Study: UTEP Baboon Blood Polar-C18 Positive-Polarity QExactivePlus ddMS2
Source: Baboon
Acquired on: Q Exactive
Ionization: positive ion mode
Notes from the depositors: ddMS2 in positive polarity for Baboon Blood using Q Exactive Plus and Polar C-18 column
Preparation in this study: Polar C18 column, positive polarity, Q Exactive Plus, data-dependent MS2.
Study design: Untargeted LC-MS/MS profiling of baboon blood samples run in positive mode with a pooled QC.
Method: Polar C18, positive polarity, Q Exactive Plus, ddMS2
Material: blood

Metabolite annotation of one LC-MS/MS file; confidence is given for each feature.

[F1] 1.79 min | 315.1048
57.0339:10 81.0698:18[C6H9+] 83.0853:10 84.9597:24 87.0441:32[C4H7O2+] 91.0543:8 95.0853:24[C7H11+] 109.1014:8 113.0597:10 117.0545:79[C5H9O3+ (C7H11NaO5 lost)] 135.0032:30 149.0599:11[C9H9O2+ (C3H11NaO6 lost)] 191.0234:16 216.1221:9 232.9280:34 233.1017:19[C10H17O6+ (C2H3NaO2 lost)] 249.9028:10 250.9380:24 255.0839:267[C10H16NaO6+ (C2H4O2 lost)] 256.0873:28 273.0246:9 315.1051:999[C12H20NaO8+ (precursor)]
Assignment: Ion C12H20NaO8+, likely [M+Na]+ of C12H20O8; structure open. Class: Glycerolipids.
Candidates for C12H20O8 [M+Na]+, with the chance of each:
  [3-(2,3-diacetyloxypropoxy)-2-hydroxypropyl] acetate, CC(=O)OCC(O)COCC(COC(C)=O)OC(C)=O: 0.30
  CC(=O)OCC(COCC(CO)OC(C)=O)OC(C)=O: 0.18
  [2-(2,3-diacetyloxypropoxy)-3-hydroxypropyl] acetate, CC(=O)OCC(CO)OCC(COC(C)=O)OC(C)=O: 0.08
  [3-acetyloxy-2-(2-acetyloxy-1-methoxyethoxy)propyl] acetate, COC(COC(C)=O)OC(COC(C)=O)COC(C)=O: 0.04
  other: 0.40

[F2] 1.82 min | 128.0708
55.0182:21 55.0546:63[C4H7+ (C2H3NO2 lost)] 57.0338:21 57.0450:50 69.0336:20 69.0700:16 71.0492:37[C4H7O+ (C2H3NO lost)] 81.0335:21 81.0699:45 82.0651:776[C5H8N+ (CH2O2 lost)] 83.0492:36[C5H7O+ (CH3NO lost)] 83.0684:42 83.0855:26 84.0444:59[C4H6NO+ (C2H4O lost)] 85.0285:20 86.0601:71[C4H8NO+ (C2H2O lost)] 99.0442:21 100.0757:108[C5H10NO+ (CO lost)] 109.0285:34 110.0601:72[C6H8NO+ (H2O lost)] 111.0442:26 128.0707:999[C6H10NO2+ (precursor)]
Assignment: Composition C6H10NO2+; not identified further. Class: Carboxylic acids and derivatives.

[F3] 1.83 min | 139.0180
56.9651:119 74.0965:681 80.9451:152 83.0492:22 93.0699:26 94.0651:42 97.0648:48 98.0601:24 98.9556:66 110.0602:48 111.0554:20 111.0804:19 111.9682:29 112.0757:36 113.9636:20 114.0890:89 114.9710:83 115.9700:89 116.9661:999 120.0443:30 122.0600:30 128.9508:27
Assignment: Not annotated.

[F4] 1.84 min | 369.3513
57.0702:80[C4H9+] 69.0700:83[C5H9+] 71.0856:84[C5H11+] 81.0700:198[C6H9+] 83.0855:133[C6H11+] 95.0855:245[C7H11+] 97.1013:111[C7H13+] 107.0857:92[C8H11+] 109.1013:260[C8H13+] 111.1169:74[C8H15+] 121.1012:113[C9H13+] 123.1171:105[C9H15+] 133.1012:111[C10H13+] 135.1168:279[C10H15+] 147.1169:386[C11H15+] 149.1325:157[C11H17+] 161.1324:365[C12H17+] 175.1484:153[C13H19+ (C14H26 lost)] 189.1640:86[C14H21+ (C13H24 lost)] 215.1797:111[C16H23+ (C11H22 lost)] 229.1951:75[C17H25+ (C10H20 lost)] 369.3515:999[C27H45+ (precursor)]
Assignment: Composition C27H45+; not identified further. Class: Steroids and steroid derivatives.

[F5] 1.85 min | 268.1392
57.0338:165[C3H5O+] 57.0702:37 61.0286:30 75.0442:34 81.0699:59[C6H9+ (C4H13NO7 lost)] 83.0857:29 95.0856:62[C7H11+ (C3H11NO7 lost)] 109.1013:32 113.0599:28 113.9637:160 117.0546:999[C5H9O3+ (C5H13NO4 lost)] 118.0580:46 131.9742:79 159.0653:40 173.0809:30 191.0914:61[C8H15O5+ (C2H7NO2 lost)] 216.8906:44 233.1020:280[C10H17O6+ (H2O + NH3 lost)] 234.1058:27 234.9012:29 244.8857:95 251.2006:45
Assignment: Ion C10H22NO7+, likely [M+NH4]+ of C10H18O7; structure open.
Candidates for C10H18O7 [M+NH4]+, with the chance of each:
  CC(=O)OCC(CO)OC(CO)COC(C)=O: 0.15
  [3-(3-acetyloxy-2-hydroxypropoxy)-2-hydroxypropyl] acetate, CC(=O)OCC(O)COCC(O)COC(C)=O: 0.05
  CC(=O)OC(CO)COCC(CO)OC(C)=O: 0.05
  [3-(2-acetyloxy-3-hydroxypropoxy)-2-hydroxypropyl] acetate, CC(=O)OCC(O)COCC(CO)OC(C)=O: 0.04
  other: 0.71

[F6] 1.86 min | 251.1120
57.0338:284[C3H5O+ (C7H14O6 lost)] 59.0495:31 61.0286:36 75.0441:58[C3H7O2+ (C7H12O5 lost)] 81.0698:35 84.9596:30 87.0440:32 95.0854:40[C7H11+ (C3H8O7 lost)] 116.9666:29 117.0546:999[C5H9O3+ (C5H10O4 lost)] 118.0581:38 159.0653:76[C7H11O4+ (C3H8O3 lost)] 173.0813:31 191.0914:45[C8H15O5+ (C2H4O2 lost)] 203.9385:34 205.0390:34 210.9517:33 224.9273:76 226.9232:250 226.9545:53 228.9122:30 233.1016:76[C10H17O6+ (H2O lost)]
Assignment: Ion C10H19O7+, likely [M+H]+ of C10H18O7; structure open.
Candidates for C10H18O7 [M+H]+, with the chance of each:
  CC(=O)OCC(CO)OC(CO)COC(C)=O: 0.18
  [2-acetyloxy-3-(2,3-dihydroxypropoxy)propyl] acetate, CC(=O)OCC(COCC(O)CO)OC(C)=O: 0.10
  CC(=O)OC(CO)COCC(CO)OC(C)=O: 0.06
  [3-(2-acetyloxy-3-hydroxypropoxy)-2-hydroxypropyl] acetate, CC(=O)OCC(O)COCC(CO)OC(C)=O: 0.05
  [3-(3-acetyloxy-2-hydroxypropoxy)-2-hydroxypropyl] acetate, CC(=O)OCC(O)COCC(O)COC(C)=O: 0.05
  other: 0.56

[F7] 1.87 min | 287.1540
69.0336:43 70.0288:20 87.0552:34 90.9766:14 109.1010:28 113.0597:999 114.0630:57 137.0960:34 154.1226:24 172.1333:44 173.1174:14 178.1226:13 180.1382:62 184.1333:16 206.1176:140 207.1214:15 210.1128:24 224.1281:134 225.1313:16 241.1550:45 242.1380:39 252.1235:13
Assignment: No confident match or formula.

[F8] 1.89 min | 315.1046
57.0338:11 69.0699:18[C5H9+] 81.0699:12[C6H9+] 83.0855:10 84.9596:25 87.0440:28[C4H7O2+] 95.0854:22[C7H11+] 97.1011:11 109.1012:9 117.0548:75[C5H9O3+ (C7H11NaO5 lost)] 135.0030:44 149.0598:26[C9H9O2+ (C3H11NaO6 lost)] 177.0339:10 232.9284:45 233.1008:17 238.9170:9 249.9022:10 250.9385:30 255.0840:298[C10H16NaO6+ (C2H4O2 lost)] 256.0871:28 292.9263:9 315.1052:999[C12H20NaO8+ (precursor)]
Assignment: Ion C12H20NaO8+, likely [M+Na]+ of C12H20O8; structure open. Class: Glycerolipids.
Candidates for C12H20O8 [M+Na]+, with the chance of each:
  [3-(2,3-diacetyloxypropoxy)-2-hydroxypropyl] acetate, CC(=O)OCC(O)COCC(COC(C)=O)OC(C)=O: 0.30
  CC(=O)OCC(COCC(CO)OC(C)=O)OC(C)=O: 0.18
  [2-(2,3-diacetyloxypropoxy)-3-hydroxypropyl] acetate, CC(=O)OCC(CO)OCC(COC(C)=O)OC(C)=O: 0.08
  [3-acetyloxy-2-(2-acetyloxy-1-methoxyethoxy)propyl] acetate, COC(COC(C)=O)OC(COC(C)=O)COC(C)=O: 0.04
  other: 0.40

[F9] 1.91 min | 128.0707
55.0182:23 55.0546:57[C4H7+ (C2H3NO2 lost)] 57.0338:22 57.0450:43 69.0337:21 69.0700:19 71.0493:41[C4H7O+ (C2H3NO lost)] 81.0335:24 81.0699:41 82.0652:742[C5H8N+ (CH2O2 lost)] 83.0492:41[C5H7O+ (CH3NO lost)] 83.0684:40 83.0855:28 84.0444:58[C4H6NO+ (C2H4O lost)] 85.0284:15 86.0600:72[C4H8NO+ (C2H2O lost)] 99.0442:23 100.0758:110[C5H10NO+ (CO lost)] 109.0285:29 110.0601:75[C6H8NO+ (H2O lost)] 111.0442:27 128.0707:999[C6H10NO2+ (precursor)]
Assignment: Composition C6H10NO2+; not identified further. Class: Carboxylic acids and derivatives.

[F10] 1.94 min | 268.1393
57.0338:172[C3H5O+] 57.0702:12 61.0286:27 69.0699:11 75.0441:31 81.0699:19 85.0285:13 95.0855:24 109.1012:13 113.0597:62[C6H9O2+ (C4H13NO5 lost)] 113.9637:23 117.0546:999[C5H9O3+ (C5H13NO4 lost)] 118.0580:53 131.0702:22 159.0654:23 173.0809:84[C8H13O4+ (C2H9NO3 lost)] 191.0915:70[C8H15O5+ (C2H7NO2 lost)] 216.8916:12 233.1020:496[C10H17O6+ (H2O + NH3 lost)] 234.1054:48 244.8858:31 251.2004:17
Assignment: Ion C10H22NO7+, likely [M+NH4]+ of C10H18O7; structure open.
Candidates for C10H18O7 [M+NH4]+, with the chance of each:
  CC(=O)OCC(CO)OC(CO)COC(C)=O: 0.15
  [3-(3-acetyloxy-2-hydroxypropoxy)-2-hydroxypropyl] acetate, CC(=O)OCC(O)COCC(O)COC(C)=O: 0.05
  CC(=O)OC(CO)COCC(CO)OC(C)=O: 0.05
  [3-(2-acetyloxy-3-hydroxypropoxy)-2-hydroxypropyl] acetate, CC(=O)OCC(O)COCC(CO)OC(C)=O: 0.04
  other: 0.71

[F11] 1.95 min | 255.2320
55.0545:302[C4H7+] 57.0702:999[C4H9+ (C12H22O2 lost)] 69.0700:873[C5H9+ (C11H22O2 lost)] 71.0856:719[C5H11+ (C11H20O2 lost)] 81.0700:709[C6H9+ (C10H22O2 lost)] 83.0855:830[C6H11+ (C10H20O2 lost)] 85.1012:386[C6H13+ (C10H18O2 lost)] 93.0699:297[C7H9+ (C9H22O2 lost)] 95.0855:899[C7H11+ (C9H20O2 lost)] 97.1011:687[C7H13+ (C9H18O2 lost)] 107.0855:363[C8H11+ (C8H20O2 lost)] 109.1012:539[C8H13+ (C8H18O2 lost)] 111.0805:297[C7H11O+ (C9H20O lost)] 121.1011:436[C9H13+ (C7H18O2 lost)] 133.0336:687 135.1171:480[C10H15+ (C6H16O2 lost)] 149.1327:467 154.0390:519 195.1378:374 213.9236:420 219.2108:614[C16H27+ (2 H2O lost)] 237.2208:400[C16H29O+ (H2O lost)]
Assignment: Composition C16H31O2+; not identified further. Class: Fatty Acyls.

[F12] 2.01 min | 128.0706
55.0181:25 55.0546:56[C4H7+ (C2H3NO2 lost)] 57.0338:21 57.0450:52 69.0336:21 69.0700:17 71.0492:51[C4H7O+ (C2H3NO lost)] 81.0335:26 81.0700:42 82.0651:780[C5H8N+ (CH2O2 lost)] 83.0492:41[C5H7O+ (CH3NO lost)] 83.0684:44 83.0855:32 84.0444:63[C4H6NO+ (C2H4O lost)] 85.0285:19 86.0600:62[C4H8NO+ (C2H2O lost)] 99.0440:27 100.0757:115[C5H10NO+ (CO lost)] 109.0285:37 110.0601:73[C6H8NO+ (H2O lost)] 111.0442:29 128.0706:999[C6H10NO2+ (precursor)]
Assignment: Composition C6H10NO2+; not identified further.

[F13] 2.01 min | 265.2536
55.0545:97[C4H7+] 57.0702:163[C4H9+] 67.0543:168[C5H7+ (C13H26O lost)] 69.0700:335[C5H9+ (C13H24O lost)] 71.0857:102[C5H11+ (C13H22O lost)] 81.0699:323[C6H9+ (C12H24O lost)] 83.0855:350[C6H11+ (C12H22O lost)] 93.0699:110[C7H9+ (C11H24O lost)] 95.0855:379[C7H11+ (C11H22O lost)] 97.1012:304[C7H13+ (C11H20O lost)] 107.0855:117[C8H11+ (C10H22O lost)] 109.1012:222[C8H13+ (C10H20O lost)] 111.1168:127[C8H15+ (C10H18O lost)] 121.1012:222[C9H13+ (C9H20O lost)] 123.1171:111[C9H15+ (C9H18O lost)] 135.0029:200 135.1168:241[C10H15+ (C8H18O lost)] 149.1324:173[C11H17+ (C7H16O lost)] 163.1481:98[C12H19+ (C6H14O lost)] 204.0029:106 247.2421:416[C18H31+ (H2O lost)] 265.2525:999[C18H33O+ (precursor)]
Assignment: Composition C18H33O+; not identified further. Class: Fatty Acyls.

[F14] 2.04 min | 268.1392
57.0338:361[C3H5O+] 75.0441:315[C3H7O2+ (C7H15NO5 lost)] 81.0699:67[C6H9+ (C4H13NO7 lost)] 87.0440:47[C4H7O2+ (C6H15NO5 lost)] 95.0855:82[C7H11+ (C3H11NO7 lost)] 109.1012:48[C8H13+ (C2H9NO7 lost)] 113.0597:60[C6H9O2+ (C4H13NO5 lost)] 113.9636:59 117.0546:999[C5H9O3+ (C5H13NO4 lost)] 131.0703:204[C6H11O3+ (C4H11NO4 lost)] 159.0652:644[C7H11O4+ (C3H11NO3 lost)] 173.0809:79[C8H13O4+ (C2H9NO3 lost)] 182.0577:78 191.0914:619[C8H15O5+ (C2H7NO2 lost)] 192.0948:47 210.0525:139 216.8911:52 233.1019:460[C10H17O6+ (H2O + NH3 lost)] 234.1051:54 244.8858:135 245.0107:79 251.2005:53
Assignment: Ion C10H22NO7+, likely [M+NH4]+ of C10H18O7; structure open.
Candidates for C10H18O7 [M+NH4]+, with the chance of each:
  CC(=O)OCC(CO)OC(CO)COC(C)=O: 0.15
  [3-(3-acetyloxy-2-hydroxypropoxy)-2-hydroxypropyl] acetate, CC(=O)OCC(O)COCC(O)COC(C)=O: 0.05
  CC(=O)OC(CO)COCC(CO)OC(C)=O: 0.05
  [3-(2-acetyloxy-3-hydroxypropoxy)-2-hydroxypropyl] acetate, CC(=O)OCC(O)COCC(CO)OC(C)=O: 0.04
  other: 0.71

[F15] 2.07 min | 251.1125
57.0338:620[C3H5O+ (C7H14O6 lost)] 59.0494:37 61.0287:58[C2H5O2+ (C8H14O5 lost)] 75.0441:435[C3H7O2+ (C7H12O5 lost)] 87.0441:80[C4H7O2+ (C6H12O5 lost)] 101.0598:36 105.0335:158[C7H5O+ (C3H14O6 lost)] 113.0597:40[C6H9O2+ (C4H10O5 lost)] 117.0546:999[C5H9O3+ (C5H10O4 lost)] 118.0580:45 122.0598:27 129.0655:26 131.0703:178[C6H11O3+ (C4H8O4 lost)] 149.0807:54[C6H13O4+ (C4H6O3 lost)] 159.0652:541[C7H11O4+ (C3H8O3 lost)] 160.0686:41 173.0811:34 191.0913:229[C8H15O5+ (C2H4O2 lost)] 224.9274:61 226.9228:161 226.9528:35 233.1018:59[C10H17O6+ (H2O lost)]
Assignment: Ion C10H19O7+, likely [M+H]+ of C10H18O7; structure open.
Candidates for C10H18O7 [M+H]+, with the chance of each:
  CC(=O)OCC(CO)OC(CO)COC(C)=O: 0.18
  [2-acetyloxy-3-(2,3-dihydroxypropoxy)propyl] acetate, CC(=O)OCC(COCC(O)CO)OC(C)=O: 0.10
  CC(=O)OC(CO)COCC(CO)OC(C)=O: 0.06
  [3-(2-acetyloxy-3-hydroxypropoxy)-2-hydroxypropyl] acetate, CC(=O)OCC(O)COCC(CO)OC(C)=O: 0.05
  [3-(3-acetyloxy-2-hydroxypropoxy)-2-hydroxypropyl] acetate, CC(=O)OCC(O)COCC(O)COC(C)=O: 0.05
  other: 0.56

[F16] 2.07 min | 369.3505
69.0700:94[C5H9+] 71.0855:101[C5H11+] 81.0699:219[C6H9+] 83.0855:148[C6H11+] 95.0855:287[C7H11+] 97.1013:101[C7H13+] 107.0856:116[C8H11+] 109.1012:301[C8H13+] 121.1012:116[C9H13+] 123.1169:130[C9H15+] 133.1013:93[C10H13+] 135.1169:325[C10H15+] 147.1169:429[C11H15+] 149.1325:137[C11H17+] 156.0768:96 161.1324:380[C12H17+] 175.1481:154[C13H19+ (C14H26 lost)] 189.1640:84[C14H21+ (C13H24 lost)] 203.1793:87[C15H23+ (C12H22 lost)] 215.1794:97[C16H23+ (C11H22 lost)] 243.2107:108[C18H27+ (C9H18 lost)] 369.3513:999[C27H45+ (precursor)]
Assignment: Composition C27H45+; not identified further. Class: Steroids and steroid derivatives.

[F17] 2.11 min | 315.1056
57.0338:11[C3H5O+] 57.0701:9 81.0698:21[C6H9+] 84.9598:9 95.0854:24[C7H11+] 113.0598:10 117.0547:67[C5H9O3+ (C7H11NaO5 lost)] 135.0030:35 149.0600:11 216.1232:11 220.9047:11 232.9281:58 233.1022:11 248.9006:22 249.9027:20 250.9019:9 250.9385:20 255.0839:275[C10H16NaO6+ (C2H4O2 lost)] 256.0865:11 264.9322:11 292.9259:11 315.1052:999[C12H20NaO8+ (precursor)]
Assignment: Ion C12H20NaO8+, likely [M+Na]+ of C12H20O8; structure open. Class: Glycerolipids.
Candidates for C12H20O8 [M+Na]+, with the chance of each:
  [3-(2,3-diacetyloxypropoxy)-2-hydroxypropyl] acetate, CC(=O)OCC(O)COCC(COC(C)=O)OC(C)=O: 0.30
  CC(=O)OCC(COCC(CO)OC(C)=O)OC(C)=O: 0.18
  [2-(2,3-diacetyloxypropoxy)-3-hydroxypropyl] acetate, CC(=O)OCC(CO)OCC(COC(C)=O)OC(C)=O: 0.08
  [3-acetyloxy-2-(2-acetyloxy-1-methoxyethoxy)propyl] acetate, COC(COC(C)=O)OC(COC(C)=O)COC(C)=O: 0.04
  other: 0.40

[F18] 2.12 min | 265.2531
55.0546:148[C4H7+] 57.0702:190[C4H9+] 67.0544:161[C5H7+ (C13H26O lost)] 69.0700:338[C5H9+ (C13H24O lost)] 71.0856:95[C5H11+ (C13H22O lost)] 81.0699:342[C6H9+ (C12H24O lost)] 83.0855:347[C6H11+ (C12H22O lost)] 93.0700:105[C7H9+ (C11H24O lost)] 95.0856:380[C7H11+ (C11H22O lost)] 97.0647:78[C6H9O+ (C12H24 lost)] 97.1012:313[C7H13+ (C11H20O lost)] 107.0855:105[C8H11+ (C10H22O lost)] 109.1013:288[C8H13+ (C10H20O lost)] 111.1169:170[C8H15+ (C10H18O lost)] 121.1013:220[C9H13+ (C9H20O lost)] 123.1169:123[C9H15+ (C9H18O lost)] 135.0030:277 135.1170:271[C10H15+ (C8H18O lost)] 149.1327:159[C11H17+ (C7H16O lost)] 163.1483:122[C12H19+ (C6H14O lost)] 247.2423:406[C18H31+ (H2O lost)] 265.2527:999[C18H33O+ (precursor)]
Assignment: Composition C18H33O+; not identified further. Class: Fatty Acyls.

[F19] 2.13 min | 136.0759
55.0182:34 67.0544:79[C5H7+ (C3H3NO lost)] 79.0543:108[C6H7+ (C2H3NO lost)] 80.0495:14 81.0700:180[C6H9+ (C2HNO lost)] 91.0543:999[C7H7+ (CH3NO lost)] 92.0575:84 93.0700:113[C7H9+ (HNCO lost)] 95.0494:17 95.0854:62 107.0494:52[C7H7O+ (CH3N lost)] 107.0856:118 108.0446:16 108.0811:15 109.0284:39 109.0649:183[C7H9O+ (HCN lost)] 109.1014:35 118.0651:135[C8H8N+ (H2O lost)] 119.0495:64[C8H7O+ (NH3 lost)] 119.0857:16 127.0392:41 136.0760:595[C8H10NO+ (precursor)]
Assignment: Composition C8H10NO+; not identified further.

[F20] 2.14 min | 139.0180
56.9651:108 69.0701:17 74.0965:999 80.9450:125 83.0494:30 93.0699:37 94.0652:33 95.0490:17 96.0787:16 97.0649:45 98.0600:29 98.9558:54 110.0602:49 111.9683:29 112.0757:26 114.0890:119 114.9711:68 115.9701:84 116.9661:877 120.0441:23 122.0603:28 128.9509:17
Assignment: Unassigned.

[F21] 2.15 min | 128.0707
55.0182:28 55.0546:60[C4H7+ (C2H3NO2 lost)] 57.0338:26 57.0450:53 69.0336:23 69.0700:20 71.0492:48[C4H7O+ (C2H3NO lost)] 81.0336:25 81.0699:52 82.0651:761[C5H8N+ (CH2O2 lost)] 83.0491:46[C5H7O+ (CH3NO lost)] 83.0684:43 83.0855:37 84.0444:61[C4H6NO+ (C2H4O lost)] 85.0284:19 86.0601:70[C4H8NO+ (C2H2O lost)] 99.0440:26 100.0758:96[C5H10NO+ (CO lost)] 109.0285:37 110.0601:62[C6H8NO+ (H2O lost)] 111.0441:25 128.0707:999[C6H10NO2+ (precursor)]
Assignment: Composition C6H10NO2+; not identified further. Class: Carboxylic acids and derivatives.

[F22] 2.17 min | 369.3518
57.0702:119[C4H9+] 69.0701:104[C5H9+] 71.0857:96[C5H11+] 81.0700:265[C6H9+] 83.0856:156[C6H11+] 93.0699:94[C7H9+] 95.0856:312[C7H11+] 97.1012:118[C7H13+] 107.0855:110[C8H11+] 109.1013:339[C8H13+] 111.1169:83[C8H15+] 121.1013:128[C9H13+] 123.1169:136[C9H15+] 133.1013:146[C10H13+] 135.1169:317[C10H15+] 147.1169:503[C11H15+] 149.1325:168[C11H17+] 161.1325:421[C12H17+] 175.1483:180[C13H19+ (C14H26 lost)] 215.1798:90[C16H23+ (C11H22 lost)] 259.2424:82[C19H31+ (C8H14 lost)] 369.3515:999[C27H45+ (precursor)]
Assignment: Composition C27H45+; not identified further. Class: Steroids and steroid derivatives.

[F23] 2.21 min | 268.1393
57.0338:207[C3H5O+] 57.0702:14 61.0287:32 75.0441:83[C3H7O2+ (C7H15NO5 lost)] 81.0699:19 87.0441:14 95.0855:28 113.0597:47[C6H9O2+ (C4H13NO5 lost)] 117.0546:999[C5H9O3+ (C5H13NO4 lost)] 118.0579:54 131.0703:48[C6H11O3+ (C4H11NO4 lost)] 159.0652:277[C7H11O4+ (C3H11NO3 lost)] 160.0687:20 173.0809:48[C8H13O4+ (C2H9NO3 lost)] 191.0915:188[C8H15O5+ (C2H7NO2 lost)] 192.0947:19 216.8914:17 233.1020:539[C10H17O6+ (H2O + NH3 lost)] 234.1054:58 244.8860:33 251.1120:13 251.2005:21
Assignment: Ion C10H22NO7+, likely [M+NH4]+ of C10H18O7; structure open.
Candidates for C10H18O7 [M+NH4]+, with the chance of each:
  CC(=O)OCC(CO)OC(CO)COC(C)=O: 0.16
  [2-acetyloxy-3-(2,3-dihydroxypropoxy)propyl] acetate, CC(=O)OCC(COCC(O)CO)OC(C)=O: 0.09
  [3-(3-acetyloxy-2-hydroxypropoxy)-2-hydroxypropyl] acetate, CC(=O)OCC(O)COCC(O)COC(C)=O: 0.05
  CC(=O)OCC(COC(CO)CO)OC(C)=O (in silico): 0.04
  [3-(2-acetyloxy-3-hydroxypropoxy)-2-hydroxypropyl] acetate, CC(=O)OCC(O)COCC(CO)OC(C)=O: 0.04
  other: 0.62

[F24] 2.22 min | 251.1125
57.0338:401[C3H5O+ (C7H14O6 lost)] 58.0372:11 59.0494:12 61.0287:50[C2H5O2+ (C8H14O5 lost)] 75.0441:138[C3H7O2+ (C7H12O5 lost)] 85.0283:13 87.0440:26 113.0597:44[C6H9O2+ (C4H10O5 lost)] 117.0546:999[C5H9O3+ (C5H10O4 lost)] 118.0580:50 131.0703:47[C6H11O3+ (C4H8O4 lost)] 149.0811:16 159.0653:251[C7H11O4+ (C3H8O3 lost)] 160.0687:17 173.0808:37 191.0915:101[C8H15O5+ (C2H4O2 lost)] 205.0381:12 224.9276:14 226.9230:43 226.9538:12 233.1020:113[C10H17O6+ (H2O lost)] 234.1049:11
Assignment: Ion C10H19O7+, likely [M+H]+ of C10H18O7; structure open.
Candidates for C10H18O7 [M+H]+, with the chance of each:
  CC(=O)OCC(CO)OC(CO)COC(C)=O: 0.18
  [2-acetyloxy-3-(2,3-dihydroxypropoxy)propyl] acetate, CC(=O)OCC(COCC(O)CO)OC(C)=O: 0.10
  CC(=O)OC(CO)COCC(CO)OC(C)=O: 0.06
  [3-(2-acetyloxy-3-hydroxypropoxy)-2-hydroxypropyl] acetate, CC(=O)OCC(O)COCC(CO)OC(C)=O: 0.05
  [3-(3-acetyloxy-2-hydroxypropoxy)-2-hydroxypropyl] acetate, CC(=O)OCC(O)COCC(O)COC(C)=O: 0.05
  other: 0.56

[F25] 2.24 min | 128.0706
55.0182:27 55.0546:68[C4H7+ (C2H3NO2 lost)] 57.0338:21 57.0450:56 69.0700:22 71.0492:48[C4H7O+ (C2H3NO lost)] 81.0336:26 81.0699:310 82.0651:792[C5H8N+ (CH2O2 lost)] 83.0491:39[C5H7O+ (CH3NO lost)] 83.0684:39 83.0855:40 84.0444:55[C4H6NO+ (C2H4O lost)] 86.0600:71[C4H8NO+ (C2H2O lost)] 99.0441:22 99.0804:22 100.0757:104[C5H10NO+ (CO lost)] 109.0286:34 109.0648:37 110.0601:76[C6H8NO+ (H2O lost)] 111.0440:29 128.0706:999[C6H10NO2+ (precursor)]
Assignment: Composition C6H10NO2+; not identified further.
